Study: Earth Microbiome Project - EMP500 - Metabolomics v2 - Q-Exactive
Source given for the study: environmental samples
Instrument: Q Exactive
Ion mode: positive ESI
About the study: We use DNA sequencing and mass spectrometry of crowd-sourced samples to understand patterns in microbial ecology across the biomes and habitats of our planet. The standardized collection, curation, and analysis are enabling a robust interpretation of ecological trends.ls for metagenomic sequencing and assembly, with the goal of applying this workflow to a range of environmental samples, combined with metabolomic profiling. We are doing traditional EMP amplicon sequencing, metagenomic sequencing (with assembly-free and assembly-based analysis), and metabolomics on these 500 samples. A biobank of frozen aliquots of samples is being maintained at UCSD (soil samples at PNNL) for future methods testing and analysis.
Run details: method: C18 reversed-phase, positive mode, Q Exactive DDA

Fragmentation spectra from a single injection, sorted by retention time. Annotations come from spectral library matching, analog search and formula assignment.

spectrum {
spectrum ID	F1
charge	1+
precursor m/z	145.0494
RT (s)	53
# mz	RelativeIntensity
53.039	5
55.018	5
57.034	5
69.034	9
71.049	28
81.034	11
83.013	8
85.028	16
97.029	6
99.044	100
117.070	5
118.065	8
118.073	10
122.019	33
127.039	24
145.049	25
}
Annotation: Ion formula C6H9O4+; adduct and structure open. Estimated probability 1.00.
Peak formulas, by exact mass: 53.039 = C4H5+ (C2H4O4 lost); 55.018 = C3H3O+ (C3H6O3 lost); 57.034 = C3H5O+ (C3H4O3 lost); 69.034 = C4H5O+ (C2H4O3 lost); 71.049 = C4H7O+ (C2H2O3 lost); 81.034 = C5H5O+ (CH2O2 + H2O lost); 83.013 = C4H3O2+ (C2H6O2 lost); 85.028 = C4H5O2+ (C2H4O2 lost); 97.029 = C5H5O2+ (CH4O2 lost); 99.044 = C5H7O2+ (CH2O2 lost); 127.039 = C6H7O3+ (H2O lost); 145.049 = precursor

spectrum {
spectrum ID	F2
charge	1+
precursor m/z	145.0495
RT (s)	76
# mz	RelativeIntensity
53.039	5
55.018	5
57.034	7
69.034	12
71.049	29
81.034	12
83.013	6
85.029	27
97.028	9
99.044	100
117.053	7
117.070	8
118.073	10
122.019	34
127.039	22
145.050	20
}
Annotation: Ion formula C6H9O4+; adduct and structure open. Estimated probability 1.00.
Peak formulas, by exact mass: 53.039 = C4H5+ (C2H4O4 lost); 55.018 = C3H3O+ (C3H6O3 lost); 57.034 = C3H5O+ (C3H4O3 lost); 69.034 = C4H5O+ (C2H4O3 lost); 71.049 = C4H7O+ (C2H2O3 lost); 81.034 = C5H5O+ (CH2O2 + H2O lost); 83.013 = C4H3O2+ (C2H6O2 lost); 85.029 = C4H5O2+ (C2H4O2 lost); 97.028 = C5H5O2+ (CH4O2 lost); 99.044 = C5H7O2+ (CH2O2 lost); 127.039 = C6H7O3+ (H2O lost); 145.050 = precursor

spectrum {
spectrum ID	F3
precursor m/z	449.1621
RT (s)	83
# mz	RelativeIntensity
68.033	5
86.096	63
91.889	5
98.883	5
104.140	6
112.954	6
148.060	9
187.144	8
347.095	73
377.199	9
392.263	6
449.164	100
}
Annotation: Unassigned.

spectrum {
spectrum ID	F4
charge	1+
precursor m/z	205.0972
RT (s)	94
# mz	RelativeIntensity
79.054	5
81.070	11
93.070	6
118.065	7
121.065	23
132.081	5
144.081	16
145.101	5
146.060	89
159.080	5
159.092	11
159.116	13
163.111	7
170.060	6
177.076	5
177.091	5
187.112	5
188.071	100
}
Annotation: Level 3: C11H12N2O2 | [M+H]+ | Tryptophan or isomer | c12ccccc1c(CC(N)C(=O)O)c[nH]2 The spectrum does not separate it from O=C(O)CNCc1c[nH]c2ccccc12. Class: Organoheterocyclic compounds > Indoles and derivatives.
Peak formulas, by exact mass: 118.065 = C8H8N+ (C3H5NO2 lost); 132.081 = C9H10N+ (C2H3NO2 lost); 144.081 = C10H10N+ (CH3NO2 lost); 146.060 = C9H8NO+ (C2H5NO lost); 159.092 = C10H11N2+ (CH2O2 lost); 170.060 = C11H8NO+ (H2O + NH3 lost); 188.071 = C11H10NO2+ (NH3 lost)

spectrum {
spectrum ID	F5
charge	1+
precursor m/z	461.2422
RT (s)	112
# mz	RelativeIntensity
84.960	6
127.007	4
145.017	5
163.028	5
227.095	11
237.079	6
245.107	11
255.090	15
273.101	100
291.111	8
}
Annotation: Not annotated.

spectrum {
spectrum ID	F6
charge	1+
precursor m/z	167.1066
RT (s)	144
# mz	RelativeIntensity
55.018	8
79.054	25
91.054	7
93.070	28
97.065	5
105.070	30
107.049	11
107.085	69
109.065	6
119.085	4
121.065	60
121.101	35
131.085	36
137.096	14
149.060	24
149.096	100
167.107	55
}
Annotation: Ion formula C10H15O2+; adduct and structure open. Estimated probability 1.00.
Peak formulas, by exact mass: 55.018 = C3H3O+ (C7H12O lost); 79.054 = C6H7+ (C4H8O2 lost); 91.054 = C7H7+ (C3H8O2 lost); 93.070 = C7H9+ (C3H6O2 lost); 97.065 = C6H9O+ (C4H6O lost); 105.070 = C8H9+ (C2H6O2 lost); 107.049 = C7H7O+ (C3H8O lost); 107.085 = C8H11+ (C2H4O2 lost); 109.065 = C7H9O+ (C3H6O lost); 119.085 = C9H11+ (CH4O2 lost); 121.065 = C8H9O+ (C2H6O lost); 121.101 = C9H13+ (CH2O2 lost); 131.085 = C10H11+ (2 H2O lost); 137.096 = C9H13O+ (CH2O lost); 149.096 = C10H13O+ (H2O lost); 167.107 = precursor

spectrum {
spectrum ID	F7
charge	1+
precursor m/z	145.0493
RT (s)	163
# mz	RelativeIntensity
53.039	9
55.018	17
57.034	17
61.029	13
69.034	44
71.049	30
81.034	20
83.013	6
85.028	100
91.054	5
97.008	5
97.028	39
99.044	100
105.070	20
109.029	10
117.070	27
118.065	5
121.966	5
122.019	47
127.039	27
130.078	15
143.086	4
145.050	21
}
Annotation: Ion formula C6H9O4+; adduct and structure open. Estimated probability 1.00.
Peak formulas, by exact mass: 53.039 = C4H5+ (C2H4O4 lost); 55.018 = C3H3O+ (C3H6O3 lost); 57.034 = C3H5O+ (C3H4O3 lost); 61.029 = C2H5O2+ (C4H4O2 lost); 69.034 = C4H5O+ (C2H4O3 lost); 71.049 = C4H7O+ (C2H2O3 lost); 81.034 = C5H5O+ (CH2O2 + H2O lost); 83.013 = C4H3O2+ (C2H6O2 lost); 85.028 = C4H5O2+ (C2H4O2 lost); 97.028 = C5H5O2+ (CH4O2 lost); 99.044 = C5H7O2+ (CH2O2 lost); 109.029 = C6H5O2+ (2 H2O lost); 127.039 = C6H7O3+ (H2O lost); 145.050 = precursor

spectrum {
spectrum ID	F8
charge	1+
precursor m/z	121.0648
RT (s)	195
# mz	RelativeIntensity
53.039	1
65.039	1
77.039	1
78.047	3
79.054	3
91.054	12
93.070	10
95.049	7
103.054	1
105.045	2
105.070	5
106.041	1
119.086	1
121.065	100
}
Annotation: Ion formula C8H9O+; adduct and structure open. Class: Benzene and substituted derivatives. Estimated probability 1.00.
Peak formulas, by exact mass: 53.039 = C4H5+ (C4H4O lost); 65.039 = C5H5+ (C3H4O lost); 77.039 = C6H5+ (C2H4O lost); 78.047 = C6H6+•; 79.054 = C6H7+ (C2H2O lost); 91.054 = C7H7+ (CH2O lost); 93.070 = C7H9+ (CO lost); 95.049 = C6H7O+ (C2H2 lost); 103.054 = C8H7+ (H2O lost); 106.041 = C7H6O+•; 121.065 = precursor

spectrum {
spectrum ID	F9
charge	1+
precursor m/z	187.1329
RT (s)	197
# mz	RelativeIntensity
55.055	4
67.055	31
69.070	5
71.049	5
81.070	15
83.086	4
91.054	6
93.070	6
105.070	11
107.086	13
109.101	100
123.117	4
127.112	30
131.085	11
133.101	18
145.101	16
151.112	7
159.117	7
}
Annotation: Ion formula C10H19O3+; adduct and structure open. Estimated probability 1.00.
Peak formulas, by exact mass: 55.055 = C4H7+ (C6H12O3 lost); 67.055 = C5H7+ (C5H12O3 lost); 69.070 = C5H9+ (C5H10O3 lost); 71.049 = C4H7O+ (C6H12O2 lost); 81.070 = C6H9+ (C4H10O3 lost); 83.086 = C6H11+ (C4H8O3 lost); 91.054 = C7H7+ (C3H12O3 lost); 93.070 = C7H9+ (C3H10O3 lost); 105.070 = C8H9+ (C2H10O3 lost); 107.086 = C8H11+ (C2H8O3 lost); 109.101 = C8H13+ (C2H6O3 lost); 123.117 = C9H15+ (CH2O2 + H2O lost); 127.112 = C8H15O+ (C2H4O2 lost); 133.101 = C10H13+ (3 H2O lost); 151.112 = C10H15O+ (2 H2O lost)

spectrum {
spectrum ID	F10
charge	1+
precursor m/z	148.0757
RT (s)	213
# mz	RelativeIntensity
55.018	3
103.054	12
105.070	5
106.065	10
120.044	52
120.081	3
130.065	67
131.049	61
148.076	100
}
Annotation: Ion formula C9H10NO+; adduct and structure open. Estimated probability 1.00.
Peak formulas, by exact mass: 55.018 = C3H3O+ (C6H7N lost); 103.054 = C8H7+ (CH3NO lost); 105.070 = C8H9+ (HNCO lost); 106.065 = C7H8N+ (C2H2O lost); 120.044 = C7H6NO+ (C2H4 lost); 120.081 = C8H10N+ (CO lost); 130.065 = C9H8N+ (H2O lost); 131.049 = C9H7O+ (NH3 lost); 148.076 = precursor

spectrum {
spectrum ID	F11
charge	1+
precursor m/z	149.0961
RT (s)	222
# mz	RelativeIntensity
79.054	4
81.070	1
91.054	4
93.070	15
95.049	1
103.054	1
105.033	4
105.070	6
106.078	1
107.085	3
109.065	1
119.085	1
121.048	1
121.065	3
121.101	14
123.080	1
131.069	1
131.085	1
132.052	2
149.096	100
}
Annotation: Ion C10H13O+, likely [M+H]+ of C10H12O; structure open. Estimated probability 0.71.
Peak formulas, by exact mass: 79.054 = C6H7+ (C4H6O lost); 81.070 = C6H9+ (C4H4O lost); 91.054 = C7H7+ (C3H6O lost); 93.070 = C7H9+ (C3H4O lost); 95.049 = C6H7O+ (C4H6 lost); 103.054 = C8H7+ (C2H6O lost); 105.033 = C7H5O+ (C3H8 lost); 105.070 = C8H9+ (C2H4O lost); 107.085 = C8H11+ (C2H2O lost); 109.065 = C7H9O+ (C3H4 lost); 119.085 = C9H11+ (CH2O lost); 121.065 = C8H9O+ (C2H4 lost); 121.101 = C9H13+ (CO lost); 123.080 = C8H11O+ (C2H2 lost); 131.085 = C10H11+ (H2O lost); 149.096 = precursor
Ranked candidates for C10H12O [M+H]+: 0.05 Mesitaldehyde, Cc1cc(C)c(C=O)c(C)c1; 0.03 Cuminaldehyde, CC(C)c1ccc(C=O)cc1; 0.03 2,4,5-trimethylbenzaldehyde, Cc1cc(C)c(C=O)cc1C; 0.89 something else

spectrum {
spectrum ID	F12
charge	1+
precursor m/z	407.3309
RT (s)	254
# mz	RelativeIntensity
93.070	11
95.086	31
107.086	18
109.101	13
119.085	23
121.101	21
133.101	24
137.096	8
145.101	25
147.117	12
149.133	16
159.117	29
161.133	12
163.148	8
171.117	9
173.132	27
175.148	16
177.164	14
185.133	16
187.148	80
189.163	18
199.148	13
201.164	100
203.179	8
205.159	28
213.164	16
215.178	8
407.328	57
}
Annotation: No annotation.

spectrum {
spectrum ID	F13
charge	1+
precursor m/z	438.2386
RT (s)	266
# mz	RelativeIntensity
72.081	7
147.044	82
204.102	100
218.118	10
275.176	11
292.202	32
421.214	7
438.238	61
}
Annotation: Tentative: Dicoumaroyl Spermidine (C25H31N3O4, [M+H]+), N(CCCCNC(=O)C=Cc1ccc(O)cc1)CCCNC(=O)C=Cc1ccc(O)cc1, or a close isomer. (Benzenoids > Benzene and substituted derivatives).
Peak formulas, by exact mass: 72.081 = C4H10N+; 147.044 = C9H7O2+; 204.102 = C12H14NO2+; 275.176 = C16H23N2O2+ (C9H9NO2 lost); 292.202 = C16H26N3O2+ (C9H6O2 lost); 438.238 = precursor

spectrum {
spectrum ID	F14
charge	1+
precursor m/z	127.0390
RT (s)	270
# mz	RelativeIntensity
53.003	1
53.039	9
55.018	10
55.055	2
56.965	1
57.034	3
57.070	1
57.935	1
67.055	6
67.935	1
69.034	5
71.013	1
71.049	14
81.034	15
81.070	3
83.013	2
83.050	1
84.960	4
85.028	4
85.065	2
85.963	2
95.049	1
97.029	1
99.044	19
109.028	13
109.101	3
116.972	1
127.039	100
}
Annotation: Ion formula C6H7O3+; adduct and structure open. Estimated probability 1.00.
Peak formulas, by exact mass: 53.003 = C3HO+ (C3H6O2 lost); 53.039 = C4H5+ (C2H2O3 lost); 55.018 = C3H3O+ (C3H4O2 lost); 55.055 = C4H7+ (C2O3 lost); 57.034 = C3H5O+ (C3H2O2 lost); 69.034 = C4H5O+ (C2H2O2 lost); 71.013 = C3H3O2+ (C3H4O lost); 71.049 = C4H7O+ (C2O2 lost); 81.034 = C5H5O+ (CH2O2 lost); 83.013 = C4H3O2+ (C2H4O lost); 83.050 = C5H7O+ (CO2 lost); 85.028 = C4H5O2+ (C2H2O lost); 97.029 = C5H5O2+ (CH2O lost); 99.044 = C5H7O2+ (CO lost); 109.028 = C6H5O2+ (H2O lost); 127.039 = precursor

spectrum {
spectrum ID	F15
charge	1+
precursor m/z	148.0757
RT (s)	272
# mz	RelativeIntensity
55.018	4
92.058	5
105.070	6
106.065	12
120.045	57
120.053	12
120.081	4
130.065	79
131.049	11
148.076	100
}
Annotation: Ion formula C9H10NO+; adduct and structure open. Estimated probability 1.00.
Peak formulas, by exact mass: 55.018 = C3H3O+ (C6H7N lost); 105.070 = C8H9+ (HNCO lost); 106.065 = C7H8N+ (C2H2O lost); 120.045 = C7H6NO+ (C2H4 lost); 120.081 = C8H10N+ (CO lost); 130.065 = C9H8N+ (H2O lost); 131.049 = C9H7O+ (NH3 lost); 148.076 = precursor

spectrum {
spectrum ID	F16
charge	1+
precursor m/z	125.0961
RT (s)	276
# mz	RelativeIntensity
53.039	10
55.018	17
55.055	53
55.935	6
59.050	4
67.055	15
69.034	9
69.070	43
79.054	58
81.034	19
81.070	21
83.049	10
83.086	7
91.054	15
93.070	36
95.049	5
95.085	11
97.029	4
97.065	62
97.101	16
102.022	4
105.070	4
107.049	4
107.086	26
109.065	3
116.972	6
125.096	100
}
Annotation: Ion formula C8H13O+; adduct and structure open. Estimated probability 1.00.
Peak formulas, by exact mass: 53.039 = C4H5+ (C4H8O lost); 55.018 = C3H3O+ (C5H10 lost); 55.055 = C4H7+ (C4H6O lost); 59.050 = C3H7O+ (C5H6 lost); 67.055 = C5H7+ (C3H6O lost); 69.034 = C4H5O+ (C4H8 lost); 69.070 = C5H9+ (C3H4O lost); 79.054 = C6H7+ (C2H6O lost); 81.034 = C5H5O+ (C3H8 lost); 81.070 = C6H9+ (C2H4O lost); 83.049 = C5H7O+ (C3H6 lost); 83.086 = C6H11+ (C2H2O lost); 91.054 = C7H7+ (CH6O lost); 93.070 = C7H9+ (CH4O lost); 95.049 = C6H7O+ (C2H6 lost); 95.085 = C7H11+ (CH2O lost); 97.065 = C6H9O+ (C2H4 lost); 97.101 = C7H13+ (CO lost); 107.086 = C8H11+ (H2O lost); 109.065 = C7H9O+ (CH4 lost); 125.096 = precursor

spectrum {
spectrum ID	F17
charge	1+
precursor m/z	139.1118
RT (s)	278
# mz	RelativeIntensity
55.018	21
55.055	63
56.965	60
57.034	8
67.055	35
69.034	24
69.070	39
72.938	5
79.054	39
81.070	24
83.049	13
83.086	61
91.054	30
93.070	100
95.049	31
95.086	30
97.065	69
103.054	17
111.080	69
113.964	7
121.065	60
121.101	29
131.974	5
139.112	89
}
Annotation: Ion formula C9H15O+; adduct and structure open. Estimated probability 1.00.
Peak formulas, by exact mass: 55.018 = C3H3O+ (C6H12 lost); 55.055 = C4H7+ (C5H8O lost); 57.034 = C3H5O+ (C6H10 lost); 67.055 = C5H7+ (C4H8O lost); 69.034 = C4H5O+ (C5H10 lost); 69.070 = C5H9+ (C4H6O lost); 79.054 = C6H7+ (C3H8O lost); 81.070 = C6H9+ (C3H6O lost); 83.049 = C5H7O+ (C4H8 lost); 83.086 = C6H11+ (C3H4O lost); 91.054 = C7H7+ (C2H8O lost); 93.070 = C7H9+ (C2H6O lost); 95.049 = C6H7O+ (C3H8 lost); 95.086 = C7H11+ (C2H4O lost); 97.065 = C6H9O+ (C3H6 lost); 111.080 = C7H11O+ (C2H4 lost); 121.101 = C9H13+ (H2O lost); 139.112 = precursor

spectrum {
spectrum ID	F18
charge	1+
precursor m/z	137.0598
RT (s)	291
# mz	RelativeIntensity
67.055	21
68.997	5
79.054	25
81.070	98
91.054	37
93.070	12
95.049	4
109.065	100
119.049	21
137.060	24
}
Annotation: Ion formula C8H9O2+; adduct and structure open. Estimated probability 1.00.
Peak formulas, by exact mass: 67.055 = C5H7+ (C3H2O2 lost); 68.997 = C3HO2+ (C5H8 lost); 79.054 = C6H7+ (C2H2O2 lost); 81.070 = C6H9+ (C2O2 lost); 91.054 = C7H7+ (CH2O2 lost); 93.070 = C7H9+ (CO2 lost); 95.049 = C6H7O+ (C2H2O lost); 109.065 = C7H9O+ (CO lost); 119.049 = C8H7O+ (H2O lost); 137.060 = precursor

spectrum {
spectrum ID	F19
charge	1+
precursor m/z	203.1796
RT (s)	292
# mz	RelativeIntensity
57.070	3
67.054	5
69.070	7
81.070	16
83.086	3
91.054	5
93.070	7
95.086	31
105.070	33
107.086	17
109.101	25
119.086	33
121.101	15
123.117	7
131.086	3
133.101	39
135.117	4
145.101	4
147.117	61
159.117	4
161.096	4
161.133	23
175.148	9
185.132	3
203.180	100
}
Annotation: Ion formula C15H23+; adduct and structure open. Estimated probability 1.00.
Peak formulas, by exact mass: 57.070 = C4H9+ (C11H14 lost); 67.054 = C5H7+ (C10H16 lost); 69.070 = C5H9+ (C10H14 lost); 81.070 = C6H9+ (C9H14 lost); 83.086 = C6H11+ (C9H12 lost); 91.054 = C7H7+ (C8H16 lost); 93.070 = C7H9+ (C8H14 lost); 95.086 = C7H11+ (C8H12 lost); 105.070 = C8H9+ (C7H14 lost); 107.086 = C8H11+ (C7H12 lost); 109.101 = C8H13+ (C7H10 lost); 119.086 = C9H11+ (C6H12 lost); 121.101 = C9H13+ (C6H10 lost); 123.117 = C9H15+ (C6H8 lost); 131.086 = C10H11+ (C5H12 lost); 133.101 = C10H13+ (C5H10 lost); 135.117 = C10H15+ (C5H8 lost); 145.101 = C11H13+ (C4H10 lost); 147.117 = C11H15+ (C4H8 lost); 159.117 = C12H15+ (C3H8 lost); 161.133 = C12H17+ (C3H6 lost); 175.148 = C13H19+ (C2H4 lost); 203.180 = precursor

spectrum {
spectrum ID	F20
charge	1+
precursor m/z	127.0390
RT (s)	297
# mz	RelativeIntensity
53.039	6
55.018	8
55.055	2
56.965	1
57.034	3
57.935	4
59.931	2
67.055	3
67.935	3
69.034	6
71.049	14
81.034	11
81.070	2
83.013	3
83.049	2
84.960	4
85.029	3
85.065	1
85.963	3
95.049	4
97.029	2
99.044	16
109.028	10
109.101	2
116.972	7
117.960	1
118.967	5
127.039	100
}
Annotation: Ion formula C6H7O3+; adduct and structure open. Estimated probability 1.00.
Peak formulas, by exact mass: 53.039 = C4H5+ (C2H2O3 lost); 55.018 = C3H3O+ (C3H4O2 lost); 55.055 = C4H7+ (C2O3 lost); 57.034 = C3H5O+ (C3H2O2 lost); 69.034 = C4H5O+ (C2H2O2 lost); 71.049 = C4H7O+ (C2O2 lost); 81.034 = C5H5O+ (CH2O2 lost); 83.013 = C4H3O2+ (C2H4O lost); 83.049 = C5H7O+ (CO2 lost); 85.029 = C4H5O2+ (C2H2O lost); 97.029 = C5H5O2+ (CH2O lost); 99.044 = C5H7O2+ (CO lost); 109.028 = C6H5O2+ (H2O lost); 127.039 = precursor

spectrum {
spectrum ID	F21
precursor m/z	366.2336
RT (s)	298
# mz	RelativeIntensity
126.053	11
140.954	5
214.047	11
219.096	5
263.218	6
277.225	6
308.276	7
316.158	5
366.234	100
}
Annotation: Unassigned.

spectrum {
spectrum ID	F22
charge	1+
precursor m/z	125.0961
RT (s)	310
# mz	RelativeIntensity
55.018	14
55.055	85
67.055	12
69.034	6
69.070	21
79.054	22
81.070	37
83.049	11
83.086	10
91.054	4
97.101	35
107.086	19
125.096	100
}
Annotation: Ion formula C8H13O+; adduct and structure open. Possibly formed in the source. Estimated probability 1.00.
Peak formulas, by exact mass: 55.018 = C3H3O+ (C5H10 lost); 55.055 = C4H7+ (C4H6O lost); 67.055 = C5H7+ (C3H6O lost); 69.034 = C4H5O+ (C4H8 lost); 69.070 = C5H9+ (C3H4O lost); 79.054 = C6H7+ (C2H6O lost); 81.070 = C6H9+ (C2H4O lost); 83.049 = C5H7O+ (C3H6 lost); 83.086 = C6H11+ (C2H2O lost); 91.054 = C7H7+ (CH6O lost); 97.101 = C7H13+ (CO lost); 107.086 = C8H11+ (H2O lost); 125.096 = precursor
